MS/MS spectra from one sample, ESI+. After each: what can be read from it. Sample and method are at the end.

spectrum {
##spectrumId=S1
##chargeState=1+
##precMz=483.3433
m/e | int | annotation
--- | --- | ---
76.040 | 0.241 | C2H6NO2+
104.107 | 0.406 | 
158.081 | 0.206 | C7H12NO3+
209.133 | 0.216 | C16H17+
227.143 | 0.163 | C16H19O+
319.242 | 0.307 | C24H31+ loss of C2H16N2O6
337.253 | 0.508 | C24H33O+ loss of C2H14N2O5
412.285 | 1.000 | C26H38NO3+ loss of H9NO3
413.287 | 0.385 | 
430.296 | 0.429 | C26H40NO4+ loss of 2 H2O + NH3
}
Tentative: glycocholic acid (C26H43NO6, [M+NH4]+), CC(CCC(=O)NCC(=O)O)C1CCC2C3C(O)CC4CC(O)CCC4(C)C3CC(O)C12C, or a close isomer. Elutes at 3.9 min.

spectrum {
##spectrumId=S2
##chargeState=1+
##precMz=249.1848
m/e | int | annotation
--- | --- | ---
79.055 | 0.223 | C6H7+ loss of C10H18O2
81.070 | 0.427 | C6H9+ loss of C10H16O2
93.070 | 0.354 | C7H9+ loss of C9H16O2
107.086 | 0.583 | C8H11+ loss of C8H14O2
109.101 | 0.336 | C8H13+ loss of C8H12O2
119.086 | 0.210 | C9H11+ loss of C7H14O2
121.101 | 0.658 | C9H13+ loss of C7H12O2
135.117 | 0.281 | C10H15+ loss of C6H10O2
147.117 | 0.231 | C11H15+ loss of C5H10O2
249.185 | 1.000 | precursor
}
Ion formula C16H25O2+; adduct and structure open. Elutes at 3.9 min.

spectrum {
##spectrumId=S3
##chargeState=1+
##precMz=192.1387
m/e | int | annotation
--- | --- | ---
72.045 | 0.028 | 
100.076 | 0.048 | C5H10NO+ loss of C7H8
110.009 | 0.032 | 
119.049 | 1.000 | C8H7O+ loss of C4H11N
120.053 | 0.089 | 
128.020 | 0.141 | 
135.044 | 0.031 | 
135.117 | 0.032 | 
147.044 | 0.072 | 
192.139 | 0.785 | precursor
}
Ion formula C12H18NO+; adduct and structure open. Likely class: Benzene and substituted derivatives. Elutes at 4.0 min.

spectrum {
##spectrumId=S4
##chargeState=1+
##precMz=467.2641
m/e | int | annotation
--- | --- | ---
157.101 | 0.414 | C12H13+
183.117 | 0.535 | C14H15+
199.149 | 0.620 | C15H19+
203.107 | 0.478 | C13H15O2+
209.133 | 0.438 | C16H17+
233.133 | 0.511 | C18H17+
245.154 | 1.000 | C16H21O2+
251.143 | 0.720 | C18H19O+
269.154 | 0.549 | 
273.149 | 0.359 | C17H21O3+ loss of C8H18O5
}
C25H39O8+; most likely C25H38O8 as [M+H]+. No structure assigned. Elutes at 4.0 min.

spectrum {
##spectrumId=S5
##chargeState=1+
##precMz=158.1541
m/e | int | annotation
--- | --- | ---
57.070 | 0.087 | C4H9+ loss of C5H11NO
72.081 | 0.036 | C4H10N+ loss of C5H10O
90.977 | 0.059 | 
97.008 | 0.071 | 
102.091 | 0.347 | C5H12NO+ loss of C4H8
106.992 | 0.132 | 
113.964 | 0.049 | 
125.003 | 0.155 | 
128.951 | 0.032 | 
158.154 | 1.000 | precursor
}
Ion formula C9H20NO+; adduct and structure open. Elutes at 4.1 min.

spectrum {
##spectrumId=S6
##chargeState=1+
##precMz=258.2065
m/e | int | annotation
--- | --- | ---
81.070 | 0.180 | C6H9+ loss of C8H19NO3
95.086 | 0.280 | C7H11+ loss of C7H17NO3
109.101 | 0.114 | C8H13+ loss of C6H15NO3
111.081 | 0.099 | C7H11O+ loss of C7H17NO2
121.102 | 0.168 | C9H13+ loss of C5H15NO3
135.117 | 0.127 | C10H15+ loss of C4H13NO3
194.191 | 0.167 | C13H24N+ loss of CH2O2 + H2O
231.149 | 0.293 | 
240.196 | 1.000 | C14H26NO2+ loss of H2O
241.199 | 0.162 | 
}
C14H28NO3+; most likely C14H27NO3 as [M+H]+. No structure assigned. Elutes at 4.1 min.
Candidates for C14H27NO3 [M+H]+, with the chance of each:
- 14-amino-14-oxotetradecanoic acid, NC(=O)CCCCCCCCCCCCC(=O)O (in silico) 16%
- other 84%

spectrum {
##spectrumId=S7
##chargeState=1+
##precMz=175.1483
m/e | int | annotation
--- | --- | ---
87.044 | 0.120 | 
95.086 | 0.139 | C7H11+ loss of C6H8
105.070 | 0.189 | C8H9+ loss of C5H10
106.992 | 0.213 | 
119.086 | 0.455 | C9H11+ loss of C4H8
125.003 | 0.345 | 
133.101 | 0.343 | C10H13+ loss of C3H6
145.029 | 0.199 | 
147.117 | 0.170 | C11H15+ loss of C2H4
175.148 | 1.000 | precursor
}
Ion formula C13H19+; adduct and structure open. May be an in-source fragment. Elutes at 4.1 min.

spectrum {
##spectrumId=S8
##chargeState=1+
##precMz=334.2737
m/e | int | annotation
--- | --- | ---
81.070 | 0.128 | C6H9+
90.977 | 0.089 | 
93.070 | 0.100 | C7H9+
95.086 | 0.134 | C7H11+
97.065 | 0.073 | C6H9O+
105.070 | 0.157 | C8H9+
143.888 | 0.063 | 
189.121 | 0.061 | 
316.264 | 0.143 | C21H34NO+ loss of H2O
334.275 | 1.000 | precursor
}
Ion formula C21H36NO2+; adduct and structure open. Elutes at 4.2 min.
Candidates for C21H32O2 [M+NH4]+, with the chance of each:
- Calusterone, CC1CC2=CC(=O)CCC2(C)C2CCC3(C)C(CCC3(C)O)C12 13%
- pregnenolone, CC(=O)C1CCC2C3CC=C4CC(O)CCC4(C)C3CCC12C 11%
- 20-hydroxypregn-4-en-3-one, CC(O)C1CCC2C3CCC4=CC(=O)CCC4(C)C3CCC12C 4%
- other 72%

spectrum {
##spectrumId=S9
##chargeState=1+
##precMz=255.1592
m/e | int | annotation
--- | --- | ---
57.070 | 0.105 | C4H9+ loss of C10H14O4
95.086 | 0.102 | C7H11+ loss of C7H12O4
109.101 | 0.193 | C8H13+ loss of C6H10O4
137.096 | 0.080 | C9H13O+ loss of C5H10O3
139.076 | 0.123 | C8H11O2+ loss of C6H12O2
149.133 | 0.109 | C11H17+ loss of C3H6O4
151.148 | 0.082 | C11H19+ loss of C3H4O4
195.138 | 1.000 | C12H19O2+ loss of C2H4O2
196.142 | 0.136 | 
255.159 | 0.097 | precursor
}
Ion formula C14H23O4+; adduct and structure open. Elutes at 4.2 min.

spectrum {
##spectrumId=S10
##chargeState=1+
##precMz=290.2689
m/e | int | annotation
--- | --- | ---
56.050 | 0.068 | C3H6N+
57.070 | 0.053 | C4H9+
58.066 | 0.044 | C3H8N+
74.060 | 0.083 | C3H8NO+
88.076 | 0.064 | C4H10NO+
90.977 | 0.042 | 
122.081 | 0.098 | C4H12NO3+ loss of C12H24
242.248 | 0.386 | C15H32NO+ loss of CH4O2
243.252 | 0.050 | 
290.269 | 1.000 | precursor
}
Ion formula C16H36NO3+; adduct and structure open. Elutes at 4.2 min.

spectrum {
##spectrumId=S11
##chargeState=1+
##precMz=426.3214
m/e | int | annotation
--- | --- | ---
145.102 | 0.039 | C11H13+
159.117 | 0.051 | C12H15+
213.164 | 0.068 | C16H21+
245.154 | 0.065 | 
319.242 | 0.051 | 
337.253 | 0.076 | C24H33O+ loss of H11NO4
355.263 | 1.000 | C24H35O2+ loss of H9NO3
356.267 | 0.305 | 
373.274 | 0.318 | C24H37O3+ loss of 2 H2O + NH3
374.277 | 0.086 | 
}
cholic acid, C24H40O5, [M+NH4]+, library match (level 2). SMILES CC(CCC(=O)O)C1CCC2C3C(O)CC4CC(O)CCC4(C)C3CC(O)C12C. Elutes at 4.3 min.

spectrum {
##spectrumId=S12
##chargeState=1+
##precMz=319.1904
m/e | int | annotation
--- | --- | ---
125.096 | 0.066 | C8H13O+ loss of C11H14O3
149.096 | 0.140 | C10H13O+ loss of C9H14O3
165.091 | 1.000 | C10H13O2+ loss of C9H14O2
166.095 | 0.139 | 
177.092 | 0.104 | C11H13O2+ loss of C8H14O2
189.092 | 0.075 | C12H13O2+ loss of C7H14O2
203.107 | 0.192 | C13H15O2+ loss of C6H12O2
283.169 | 0.196 | C19H23O2+ loss of 2 H2O
301.180 | 0.228 | C19H25O3+ loss of H2O
319.190 | 0.078 | precursor
}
Ion formula C19H27O4+; adduct and structure open. Elutes at 4.3 min.

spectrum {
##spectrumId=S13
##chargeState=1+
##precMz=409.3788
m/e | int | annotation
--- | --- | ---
60.045 | 0.104 | C2H6NO+
72.081 | 1.000 | C4H10N+
73.085 | 0.042 | 
89.108 | 0.078 | C4H13N2+
90.977 | 0.072 | 
114.092 | 0.694 | C6H12NO+
115.095 | 0.054 | 
131.118 | 0.137 | C6H15N2O+
374.307 | 0.032 | 
409.380 | 0.065 | precursor
}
Ion formula C25H49N2O2+; adduct and structure open. Elutes at 4.3 min.

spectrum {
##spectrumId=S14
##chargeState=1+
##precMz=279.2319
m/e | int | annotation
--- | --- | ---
67.055 | 0.656 | C5H7+
80.948 | 0.319 | 
81.070 | 1.000 | C6H9+ loss of C12H22O2
82.945 | 0.275 | 
95.086 | 0.916 | C7H11+ loss of C11H20O2
107.086 | 0.206 | C8H11+ loss of C10H20O2
109.101 | 0.384 | C8H13+ loss of C10H18O2
123.117 | 0.295 | C9H15+ loss of C9H16O2
149.024 | 0.640 | 
219.057 | 0.397 | 
}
Ion formula C18H31O2+; adduct and structure open. Likely class: Fatty Acyls. Elutes at 4.3 min.

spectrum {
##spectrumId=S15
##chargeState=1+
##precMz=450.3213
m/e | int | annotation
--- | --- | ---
76.040 | 0.610 | C2H6NO2+
81.070 | 0.220 | C6H9+
133.102 | 0.217 | C10H13+
151.084 | 0.410 | 
158.081 | 0.217 | C7H12NO3+
201.164 | 0.326 | C15H21+
321.258 | 0.432 | C24H33+ loss of C2H11NO5
339.269 | 0.588 | C24H35O+ loss of C2H9NO4
414.301 | 1.000 | C26H40NO3+ loss of 2 H2O
415.304 | 0.307 | 
}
C26H43NO5, [M+H]+: Glycoursodeoxycholic acid or an isomer (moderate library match). CC(CCC(=O)NCC(=O)O)C1CCC2C3C(O)CC4CC(O)CCC4(C)C3CCC12C. Elutes at 4.4 min.

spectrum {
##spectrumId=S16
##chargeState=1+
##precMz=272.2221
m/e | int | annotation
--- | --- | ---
62.982 | 0.146 | 
81.070 | 0.126 | C6H9+ loss of C9H21NO3
90.977 | 0.240 | 
95.086 | 0.216 | C7H11+ loss of C8H19NO3
109.101 | 0.170 | C8H13+ loss of C7H17NO3
208.207 | 0.156 | C14H26N+ loss of CH2O2 + H2O
228.196 | 0.178 | C13H26NO2+ loss of C2H4O
254.212 | 1.000 | C15H28NO2+ loss of H2O
254.248 | 0.198 | 
255.215 | 0.161 | 
}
C15H30NO3+; most likely C15H29NO3 as [M+H]+. No structure assigned. Elutes at 4.4 min.

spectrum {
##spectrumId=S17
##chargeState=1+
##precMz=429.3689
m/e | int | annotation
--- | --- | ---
84.081 | 1.000 | C5H10N+
90.977 | 0.213 | 
129.103 | 0.706 | C6H13N2O+
130.087 | 0.494 | C6H12NO2+
147.113 | 0.244 | C6H15N2O2+
158.964 | 0.161 | 
226.952 | 0.179 | 
411.358 | 0.565 | C24H47N2O3+ loss of H2O
412.362 | 0.159 | 
429.369 | 0.373 | precursor
}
Level 3: related to the [M+H]+ ion of Lys-C16:0, CCCCCCCCCCCCCCCC(=O)NC(CCCCN)C(=O)O, with +C2H4O (+44.0262 Da). So [M+H]+ of C24H48N2O4. The link is tentative. Elutes at 4.4 min.

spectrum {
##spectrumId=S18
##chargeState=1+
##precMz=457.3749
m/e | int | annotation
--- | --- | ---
60.056 | 0.050 | 
70.065 | 0.259 | C4H8N+
112.087 | 0.140 | C5H10N3+
115.087 | 0.147 | C5H11N2O+
116.071 | 0.167 | C5H10NO2+
158.093 | 0.355 | C6H12N3O2+
175.119 | 0.181 | C6H15N4O2+
380.316 | 0.066 | C23H42NO3+ loss of CH7N3O
422.339 | 0.094 | C24H44N3O3+ loss of H2O + NH3
457.375 | 1.000 | precursor
}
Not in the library, but it fragments like 3-hydroxytetradecanoyl arginine (CCCCCCCCCCCC(O)CC(=O)NC(CCCNC(=N)N)C(=O)O) offset by +56.0626 = +C4H8. Ion C24H49N4O4+, neutral C24H48N4O4. Most simply C4H8 more (longer chain), position undetermined. The scaffold is a hypothesis. Elutes at 4.4 min.

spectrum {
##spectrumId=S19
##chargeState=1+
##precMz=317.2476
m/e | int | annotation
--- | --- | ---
67.055 | 0.708 | C5H7+
69.070 | 0.687 | C5H9+
71.086 | 0.919 | C5H11+
81.034 | 0.748 | C5H5O+
81.070 | 0.833 | C6H9+
83.086 | 1.000 | C6H11+
95.086 | 0.782 | C7H11+
97.101 | 0.781 | C7H13+
133.102 | 0.648 | C10H13+ loss of C11H20O2
203.143 | 0.834 | C14H19O+ loss of C7H14O
}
Ion formula C21H33O2+; adduct and structure open. Elutes at 4.4 min.

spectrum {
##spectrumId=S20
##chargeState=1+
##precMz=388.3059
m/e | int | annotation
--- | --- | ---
67.055 | 0.518 | C5H7+
81.034 | 1.000 | C5H5O+
81.070 | 0.681 | C6H9+
93.070 | 0.431 | C7H9+
95.086 | 0.472 | C7H11+
131.086 | 0.412 | C10H11+
193.123 | 0.416 | C12H17O2+ loss of C9H25NO3
195.138 | 0.719 | C12H19O2+ loss of C9H23NO3
217.159 | 0.512 | 
317.248 | 0.583 | C21H33O2+ loss of H9NO3
}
Ion formula C21H42NO5+; adduct and structure open. Elutes at 4.4 min.

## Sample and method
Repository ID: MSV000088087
